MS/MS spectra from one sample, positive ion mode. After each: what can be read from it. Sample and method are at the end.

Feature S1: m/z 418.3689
81.072:0.539
95.085:0.636 [C7H11+]
107.085:0.541 [C8H11+]
109.100:0.843 [C8H13+]
119.084:0.367 [C9H11+]
123.118:0.352 [C9H15+]
133.102:0.505 [C10H13+]
135.116:0.713 [C10H15+]
137.133:0.547 [C10H17+]
147.116:0.833 [C11H15+]
149.131:0.587 [C11H17+]
161.132:1.000 [C12H17+]
163.148:0.369 [C12H19+]
173.132:0.597 [C13H17+]
177.160:0.498
203.179:0.349 [C15H23+]
217.194:0.323 [C16H25+]
383.332:0.599 [C27H43O+]
Identity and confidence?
Composition C27H48NO2+; not identified further. Eluted at 648 s.

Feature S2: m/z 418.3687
81.070:0.654 [C6H9+]
95.086:0.657 [C7H11+]
109.101:0.680 [C8H13+]
121.102:0.492 [C9H13+]
133.102:0.585 [C10H13+]
135.118:0.832 [C10H15+]
137.131:0.600 [C10H17+]
147.115:0.576 [C11H15+]
149.132:0.708 [C11H17+]
161.131:0.835 [C12H17+]
163.148:0.484 [C12H19+]
173.132:0.511 [C13H17+]
177.162:0.551 [C13H21+]
187.149:0.511 [C14H19+]
191.144:0.470 [C13H19O+]
203.180:0.486 [C15H23+]
217.195:0.587 [C16H25+]
383.328:1.000 [C27H43O+]
Identity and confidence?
Composition C27H48NO2+; not identified further. Eluted at 655 s.

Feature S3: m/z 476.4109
81.071:0.364 [C6H9+]
93.070:0.636 [C7H9+]
95.085:0.582 [C7H11+]
107.085:0.382 [C8H11+]
109.100:1.000 [C8H13+]
121.099:0.405 [C9H13+]
123.116:0.493 [C9H15+]
135.117:0.962 [C10H15+]
137.132:0.366 [C10H17+]
147.114:0.346
149.132:0.433 [C11H17+]
161.132:0.588 [C12H17+]
177.161:0.499
189.162:0.361 [C14H21+]
203.176:0.420 [C15H23+]
325.291:0.312
407.366:0.610
425.375:0.739
Identity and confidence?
Likely formula C30H50O3 ([M+NH4]+, ion C30H54NO3+). Eluted at 703 s.

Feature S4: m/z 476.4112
81.072:0.594
93.070:0.388 [C7H9+]
95.085:0.468 [C7H11+]
107.087:0.278
109.102:0.753 [C8H13+]
121.100:0.316 [C9H13+]
135.116:1.000 [C10H15+]
137.130:0.363 [C10H17+]
147.119:0.328
149.133:0.495 [C11H17+]
151.109:0.280
161.132:0.511 [C12H17+]
163.147:0.276 [C12H19+]
177.163:0.367 [C13H21+]
203.180:0.453 [C15H23+]
215.182:0.294
407.363:0.404
425.377:0.690
Annotation?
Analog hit: 2alpha-acetoxy-3beta,22alpha-stictandiol | CC(=O)OC1CC2(C)C(CCC3(C)C2CCC2C4(C)CCC(C)(C)C(O)C4CCC23C)C(C)(C)C1O | [M+NH4]+ | delta -44.0262 | -C2H4O. Likely C30H50O3, observed as [M+NH4]+. The link is tentative. Eluted at 705 s.

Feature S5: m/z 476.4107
81.070:0.861 [C6H9+]
95.085:0.884 [C7H11+]
107.085:0.460 [C8H11+]
109.101:1.000 [C8H13+]
121.100:0.794 [C9H13+]
123.117:0.577 [C9H15+]
133.100:0.472 [C10H13+]
135.115:0.896 [C10H15+]
137.131:0.784 [C10H17+]
147.117:0.688 [C11H15+]
149.132:0.816 [C11H17+]
161.132:0.704 [C12H17+]
175.147:0.556 [C13H19+]
177.162:0.546 [C13H21+]
203.178:0.775 [C15H23+]
217.194:0.468 [C16H25+]
407.365:0.570
425.374:0.833
What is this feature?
Likely formula C30H50O3 ([M+NH4]+, ion C30H54NO3+). Eluted at 710 s.

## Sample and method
Sample origin: Euphorbia peplus
Mass spectrometer: Maxis II q-TOF
Study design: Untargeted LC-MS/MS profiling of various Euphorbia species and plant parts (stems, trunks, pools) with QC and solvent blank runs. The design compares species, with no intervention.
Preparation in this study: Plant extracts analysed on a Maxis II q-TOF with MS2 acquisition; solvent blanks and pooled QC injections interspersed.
Dataset: Various plant parts
